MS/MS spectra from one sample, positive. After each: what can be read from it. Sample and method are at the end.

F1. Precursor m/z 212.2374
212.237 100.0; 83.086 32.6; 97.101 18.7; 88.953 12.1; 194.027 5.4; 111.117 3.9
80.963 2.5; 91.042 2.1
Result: Ion formula C14H30N+; adduct and structure open. Confidence 1.00. It comes off at 291 s.
Peak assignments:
  212.237 = precursor
  111.117 = C8H15+
  97.101 = C7H13+
  83.086 = C6H11+

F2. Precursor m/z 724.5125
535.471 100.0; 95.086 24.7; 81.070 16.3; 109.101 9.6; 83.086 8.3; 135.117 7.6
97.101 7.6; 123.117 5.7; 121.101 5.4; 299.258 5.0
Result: Lipid: PG 31:1 (C37H71O10P, [M+NH4]+). Only the total of carbons and double bonds is known. It comes off at 321 s.
Peak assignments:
  535.471 = C34H63O4+
  299.258 = C18H35O3+
  135.117 = C10H15+
  123.117 = C9H15+
  121.101 = C9H13+
  109.101 = C8H13+
  97.101 = C7H13+
  95.086 = C7H11+
  83.086 = C6H11+
  81.070 = C6H9+

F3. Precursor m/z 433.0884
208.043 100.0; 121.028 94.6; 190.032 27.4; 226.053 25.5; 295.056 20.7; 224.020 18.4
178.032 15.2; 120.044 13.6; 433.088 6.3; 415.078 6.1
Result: Likely formula C20H20N2O5S2 ([M+H]+, ion C20H21N2O5S2+). Confidence 0.99. It comes off at 304 s.
Peak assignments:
  433.088 = precursor
  415.078 = C20H19N2O4S2+ loss of H2O
  295.056 = C13H15N2O2S2+
  226.053 = C10H12NO3S+
  224.020 = C10H10NOS2+
  208.043 = C10H10NO2S+
  190.032 = C10H8NOS+
  178.032 = C9H8NOS+
  121.028 = C7H5O2+
  120.044 = C7H6NO+

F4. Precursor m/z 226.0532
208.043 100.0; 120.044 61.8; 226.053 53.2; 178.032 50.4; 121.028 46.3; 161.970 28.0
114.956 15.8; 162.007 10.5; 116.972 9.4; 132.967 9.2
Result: Likely formula C10H11NO3S ([M+H]+, ion C10H12NO3S+). Confidence 0.90. It comes off at 296 s.
Peak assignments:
  226.053 = precursor
  208.043 = C10H10NO2S+ loss of H2O
  178.032 = C9H8NOS+ loss of CH4O2
  121.028 = C7H5O2+
  120.044 = C7H6NO+
Candidates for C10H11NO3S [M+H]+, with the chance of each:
  OCC1N=C(c2ccccc2O)SC1O (in silico), p=0.05
  Oc1ccccc1C1=NC(C(O)O)CS1 (in silico), p=0.04
  OCC1(O)CSC(c2ccccc2O)=N1 (in silico), p=0.03
  something else, p=0.88

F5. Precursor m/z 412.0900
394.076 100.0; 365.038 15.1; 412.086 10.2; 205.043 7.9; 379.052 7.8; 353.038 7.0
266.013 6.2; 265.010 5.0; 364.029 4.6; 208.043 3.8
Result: No confident match or formula. It comes off at 320 s.

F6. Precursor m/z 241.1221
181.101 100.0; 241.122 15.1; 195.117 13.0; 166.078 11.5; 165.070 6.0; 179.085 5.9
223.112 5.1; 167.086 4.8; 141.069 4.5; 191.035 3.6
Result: Ion formula C16H17O2+; adduct and structure open. Confidence 1.00. It comes off at 306 s.
Peak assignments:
  241.122 = precursor
  223.112 = C16H15O+ loss of H2O
  195.117 = C15H15+ loss of CH2O2
  181.101 = C14H13+ loss of C2H4O2
  179.085 = C14H11+ loss of C2H6O2
  167.086 = C13H11+ loss of C3H6O2
  166.078 = C13H10+•
  165.070 = C13H9+ loss of C3H8O2
  141.069 = C11H9+

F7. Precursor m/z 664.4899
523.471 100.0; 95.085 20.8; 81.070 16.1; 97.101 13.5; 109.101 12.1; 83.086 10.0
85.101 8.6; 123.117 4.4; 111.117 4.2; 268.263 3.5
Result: Lipid: PE 30:0 (C35H70NO8P, [M+H]+). Sum composition; the individual chains are not resolved. It comes off at 307 s.
Peak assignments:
  523.471 = C33H63O4+
  123.117 = C9H15+
  111.117 = C8H15+
  109.101 = C8H13+
  97.101 = C7H13+
  95.085 = C7H11+
  85.101 = C6H13+
  83.086 = C6H11+
  81.070 = C6H9+

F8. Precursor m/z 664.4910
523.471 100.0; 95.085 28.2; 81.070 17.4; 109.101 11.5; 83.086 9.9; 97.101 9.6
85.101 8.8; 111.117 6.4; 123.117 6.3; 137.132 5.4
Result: phosphatidylethanolamine; PE 30:0; C35H70NO8P; [M+H]+. It comes off at 331 s.
Peak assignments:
  523.471 = C33H63O4+
  137.132 = C10H17+
  123.117 = C9H15+
  111.117 = C8H15+
  109.101 = C8H13+
  97.101 = C7H13+
  95.085 = C7H11+
  85.101 = C6H13+
  83.086 = C6H11+
  81.070 = C6H9+

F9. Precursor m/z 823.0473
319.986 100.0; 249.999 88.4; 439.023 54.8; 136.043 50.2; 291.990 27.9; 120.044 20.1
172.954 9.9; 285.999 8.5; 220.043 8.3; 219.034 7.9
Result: Unassigned. It comes off at 303 s.

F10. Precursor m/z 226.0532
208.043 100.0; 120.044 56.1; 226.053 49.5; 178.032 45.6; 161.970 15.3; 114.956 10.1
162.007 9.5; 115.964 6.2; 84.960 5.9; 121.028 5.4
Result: Likely formula C10H11NO3S ([M+H]+, ion C10H12NO3S+). Confidence 0.93. It comes off at 291 s.
Peak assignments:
  226.053 = precursor
  208.043 = C10H10NO2S+ loss of H2O
  178.032 = C9H8NOS+ loss of CH4O2
  121.028 = C7H5O2+
  120.044 = C7H6NO+
Candidates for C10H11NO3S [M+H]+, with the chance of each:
  OCC1N=C(c2ccccc2O)SC1O (in silico), p=0.05
  Oc1ccccc1C1=NC(C(O)O)CS1 (in silico), p=0.04
  OCC1(O)CSC(c2ccccc2O)=N1 (in silico), p=0.03
  something else, p=0.88

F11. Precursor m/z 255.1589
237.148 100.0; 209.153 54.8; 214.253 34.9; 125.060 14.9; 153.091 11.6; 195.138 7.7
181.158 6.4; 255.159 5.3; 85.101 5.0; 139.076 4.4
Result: Likely formula C14H22O4 ([M+H]+, ion C14H23O4+). Confidence 0.97. It comes off at 302 s.
Peak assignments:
  255.159 = precursor
  237.148 = C14H21O3+ loss of H2O
  209.153 = C13H21O2+ loss of CH2O2
  195.138 = C12H19O2+ loss of C2H4O2
  181.158 = C12H21O+ loss of C2H2O3
  153.091 = C9H13O2+
  139.076 = C8H11O2+
  125.060 = C7H9O2+
  85.101 = C6H13+

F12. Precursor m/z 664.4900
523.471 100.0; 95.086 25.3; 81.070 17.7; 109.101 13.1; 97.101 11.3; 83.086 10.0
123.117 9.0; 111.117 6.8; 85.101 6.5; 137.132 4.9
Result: Level 3: PE 30:0 | C35H70NO8P | [M+H]+. Sum composition; the individual chains are not resolved. It comes off at 329 s.
Peak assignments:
  523.471 = C33H63O4+
  137.132 = C10H17+
  123.117 = C9H15+
  111.117 = C8H15+
  109.101 = C8H13+
  97.101 = C7H13+
  95.086 = C7H11+
  85.101 = C6H13+
  83.086 = C6H11+
  81.070 = C6H9+

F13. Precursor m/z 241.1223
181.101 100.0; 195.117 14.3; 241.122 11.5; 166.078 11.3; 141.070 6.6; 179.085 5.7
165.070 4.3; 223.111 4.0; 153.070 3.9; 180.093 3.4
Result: Ion formula C16H17O2+; adduct and structure open. May be an in-source fragment. Confidence 1.00. It comes off at 325 s.
Peak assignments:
  241.122 = precursor
  195.117 = C15H15+ loss of CH2O2
  181.101 = C14H13+ loss of C2H4O2
  179.085 = C14H11+ loss of C2H6O2
  166.078 = C13H10+•
  165.070 = C13H9+ loss of C3H8O2
  141.070 = C11H9+

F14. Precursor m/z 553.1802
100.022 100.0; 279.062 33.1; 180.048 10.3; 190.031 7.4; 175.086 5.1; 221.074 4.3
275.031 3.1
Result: Unassigned. It comes off at 308 s.

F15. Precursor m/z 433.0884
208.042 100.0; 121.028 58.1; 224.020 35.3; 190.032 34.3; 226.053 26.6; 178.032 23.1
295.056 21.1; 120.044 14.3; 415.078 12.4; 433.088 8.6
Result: Likely formula C20H20N2O5S2 ([M+H]+, ion C20H21N2O5S2+). Confidence 0.93. It comes off at 299 s.
Peak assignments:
  433.088 = precursor
  415.078 = C20H19N2O4S2+ loss of H2O
  295.056 = C13H15N2O2S2+
  226.053 = C10H12NO3S+
  224.020 = C10H10NOS2+
  208.042 = C10H10NO2S+
  190.032 = C10H8NOS+
  178.032 = C9H8NOS+
  121.028 = C7H5O2+
  120.044 = C7H6NO+

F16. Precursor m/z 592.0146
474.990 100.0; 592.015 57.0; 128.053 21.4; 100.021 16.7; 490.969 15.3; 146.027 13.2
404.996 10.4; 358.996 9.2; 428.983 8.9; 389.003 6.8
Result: Unknown. It comes off at 287 s.

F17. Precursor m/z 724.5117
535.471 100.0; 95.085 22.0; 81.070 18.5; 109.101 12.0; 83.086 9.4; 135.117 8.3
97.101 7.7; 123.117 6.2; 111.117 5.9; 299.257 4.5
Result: [M+NH4]+ of PG 31:1, C37H71O10P (rule-based lipid annotation). Only the total of carbons and double bonds is known. It comes off at 326 s.
Peak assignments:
  535.471 = C34H63O4+
  299.257 = C18H35O3+
  135.117 = C10H15+
  123.117 = C9H15+
  111.117 = C8H15+
  109.101 = C8H13+
  97.101 = C7H13+
  95.085 = C7H11+
  83.086 = C6H11+
  81.070 = C6H9+

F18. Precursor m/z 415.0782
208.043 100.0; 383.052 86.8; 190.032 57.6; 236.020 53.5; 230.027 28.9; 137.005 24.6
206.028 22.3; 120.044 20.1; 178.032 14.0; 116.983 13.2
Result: Ion formula C20H19N2O4S2+; adduct and structure open. Confidence 0.99. It comes off at 318 s.
Peak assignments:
  383.052 = C19H15N2O3S2+ loss of CH4O
  236.020 = C11H10NOS2+
  230.027 = C12H8NO2S+
  208.043 = C10H10NO2S+
  206.028 = C10H8NO2S+
  190.032 = C10H8NOS+
  178.032 = C9H8NOS+
  137.005 = C7H5OS+
  120.044 = C7H6NO+
  116.983 = C4H5S2+

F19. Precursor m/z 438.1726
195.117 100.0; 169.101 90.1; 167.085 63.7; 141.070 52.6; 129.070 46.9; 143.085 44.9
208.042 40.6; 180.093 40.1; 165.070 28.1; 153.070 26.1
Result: Ion formula C25H28NO4S+; adduct and structure open. Confidence 0.96. It comes off at 305 s.
Peak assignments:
  208.042 = C10H10NO2S+
  195.117 = C15H15+
  180.093 = C14H12+•
  169.101 = C13H13+
  167.085 = C13H11+
  165.070 = C13H9+
  153.070 = C12H9+
  143.085 = C11H11+
  141.070 = C11H9+
  129.070 = C10H9+

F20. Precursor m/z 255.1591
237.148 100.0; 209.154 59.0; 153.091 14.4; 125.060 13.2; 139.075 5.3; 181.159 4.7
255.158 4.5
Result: Likely formula C14H22O4 ([M+H]+, ion C14H23O4+). Confidence 0.99. It comes off at 289 s.
Peak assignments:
  255.158 = precursor
  237.148 = C14H21O3+ loss of H2O
  209.154 = C13H21O2+ loss of CH2O2
  181.159 = C12H21O+ loss of C2H2O3
  153.091 = C9H13O2+
  139.075 = C8H11O2+
  125.060 = C7H9O2+

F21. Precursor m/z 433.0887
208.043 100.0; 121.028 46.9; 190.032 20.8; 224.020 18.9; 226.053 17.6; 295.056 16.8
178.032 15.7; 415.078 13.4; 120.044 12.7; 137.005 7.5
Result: Likely formula C20H20N2O5S2 ([M+H]+, ion C20H21N2O5S2+). Likely class: Phenols. Confidence 0.94. It comes off at 288 s.
Peak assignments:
  415.078 = C20H19N2O4S2+ loss of H2O
  295.056 = C13H15N2O2S2+
  226.053 = C10H12NO3S+
  224.020 = C10H10NOS2+
  208.043 = C10H10NO2S+
  190.032 = C10H8NOS+
  178.032 = C9H8NOS+
  137.005 = C7H5OS+
  121.028 = C7H5O2+
  120.044 = C7H6NO+

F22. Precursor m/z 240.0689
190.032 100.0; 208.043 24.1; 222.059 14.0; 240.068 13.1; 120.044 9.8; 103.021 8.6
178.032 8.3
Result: Ion formula C11H14NO3S+; adduct and structure open. Confidence 1.00. It comes off at 315 s.
Peak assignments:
  240.068 = precursor
  222.059 = C11H12NO2S+ loss of H2O
  208.043 = C10H10NO2S+ loss of CH4O
  190.032 = C10H8NOS+ loss of CH6O2
  178.032 = C9H8NOS+ loss of C2H6O2
  120.044 = C7H6NO+
  103.021 = C4H7OS+

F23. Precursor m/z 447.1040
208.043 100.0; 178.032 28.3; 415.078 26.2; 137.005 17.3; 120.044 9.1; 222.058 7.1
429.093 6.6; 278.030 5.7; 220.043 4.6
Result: Likely formula C21H22N2O5S2 ([M+H]+, ion C21H23N2O5S2+). Confidence 0.99. It comes off at 299 s.
Peak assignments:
  429.093 = C21H21N2O4S2+ loss of H2O
  415.078 = C20H19N2O4S2+ loss of CH4O
  278.030 = C13H12NO2S2+
  222.058 = C11H12NO2S+
  220.043 = C11H10NO2S+
  208.043 = C10H10NO2S+
  178.032 = C9H8NOS+
  137.005 = C7H5OS+
  120.044 = C7H6NO+

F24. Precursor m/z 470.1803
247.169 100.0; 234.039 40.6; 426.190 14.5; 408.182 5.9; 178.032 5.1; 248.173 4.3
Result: No annotation. It comes off at 295 s.

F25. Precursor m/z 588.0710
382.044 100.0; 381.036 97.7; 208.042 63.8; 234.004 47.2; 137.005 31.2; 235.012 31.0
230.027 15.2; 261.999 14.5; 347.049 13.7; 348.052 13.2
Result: Not annotated. It comes off at 326 s.

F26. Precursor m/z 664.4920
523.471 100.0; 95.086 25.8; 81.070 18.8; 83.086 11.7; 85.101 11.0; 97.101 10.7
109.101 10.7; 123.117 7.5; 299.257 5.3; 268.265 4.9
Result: phosphatidylethanolamine; PE 30:0; C35H70NO8P; [M+H]+. Sum composition; the individual chains are not resolved. It comes off at 313 s.
Peak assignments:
  523.471 = C33H63O4+
  299.257 = C18H35O3+
  268.265 = C17H34NO+
  123.117 = C9H15+
  109.101 = C8H13+
  97.101 = C7H13+
  95.086 = C7H11+
  85.101 = C6H13+
  83.086 = C6H11+
  81.070 = C6H9+

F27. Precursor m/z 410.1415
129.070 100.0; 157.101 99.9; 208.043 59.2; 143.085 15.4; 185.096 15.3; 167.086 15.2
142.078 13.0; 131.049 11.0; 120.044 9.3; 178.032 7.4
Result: Ion formula C23H24NO4S+; adduct and structure open. Confidence 0.94. It comes off at 309 s.
Peak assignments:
  208.043 = C10H10NO2S+
  185.096 = C13H13O+
  178.032 = C9H8NOS+
  167.086 = C13H11+
  157.101 = C12H13+
  143.085 = C11H11+
  142.078 = C11H10+•
  131.049 = C9H7O+
  129.070 = C10H9+
  120.044 = C7H6NO+

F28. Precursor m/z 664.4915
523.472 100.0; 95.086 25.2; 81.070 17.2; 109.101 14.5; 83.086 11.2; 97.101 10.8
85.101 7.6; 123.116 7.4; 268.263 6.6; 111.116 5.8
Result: Fragments are those of a phosphatidylethanolamine. Mass fits PE 30:0, C35H70NO8P, as [M+H]+. It comes off at 324 s.
Peak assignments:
  523.472 = C33H63O4+
  268.263 = C17H34NO+
  123.116 = C9H15+
  111.116 = C8H15+
  109.101 = C8H13+
  97.101 = C7H13+
  95.086 = C7H11+
  85.101 = C6H13+
  83.086 = C6H11+
  81.070 = C6H9+

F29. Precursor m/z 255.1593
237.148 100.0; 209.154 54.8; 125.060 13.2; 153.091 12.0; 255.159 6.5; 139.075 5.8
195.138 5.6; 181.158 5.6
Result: Likely formula C14H22O4 ([M+H]+, ion C14H23O4+). Confidence 0.99. It comes off at 294 s.
Peak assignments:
  255.159 = precursor
  237.148 = C14H21O3+ loss of H2O
  209.154 = C13H21O2+ loss of CH2O2
  195.138 = C12H19O2+ loss of C2H4O2
  181.158 = C12H21O+ loss of C2H2O3
  153.091 = C9H13O2+
  139.075 = C8H11O2+
  125.060 = C7H9O2+

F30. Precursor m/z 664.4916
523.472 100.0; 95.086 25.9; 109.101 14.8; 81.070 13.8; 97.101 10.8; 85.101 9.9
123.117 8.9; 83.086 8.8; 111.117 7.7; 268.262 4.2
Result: [M+H]+ of PE 30:0, C35H70NO8P (rule-based lipid annotation). Only the total of carbons and double bonds is known. It comes off at 319 s.
Peak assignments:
  523.472 = C33H63O4+
  268.262 = C17H34NO+
  123.117 = C9H15+
  111.117 = C8H15+
  109.101 = C8H13+
  97.101 = C7H13+
  95.086 = C7H11+
  85.101 = C6H13+
  83.086 = C6H11+
  81.070 = C6H9+

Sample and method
Source: Pseudomonas
Mass spectrometer: Q Exactive
Study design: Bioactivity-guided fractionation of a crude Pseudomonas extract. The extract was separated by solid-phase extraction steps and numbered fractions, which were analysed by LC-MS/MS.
Run details: fraction: 4
Dataset: Fractions Pseudomonas
Accession: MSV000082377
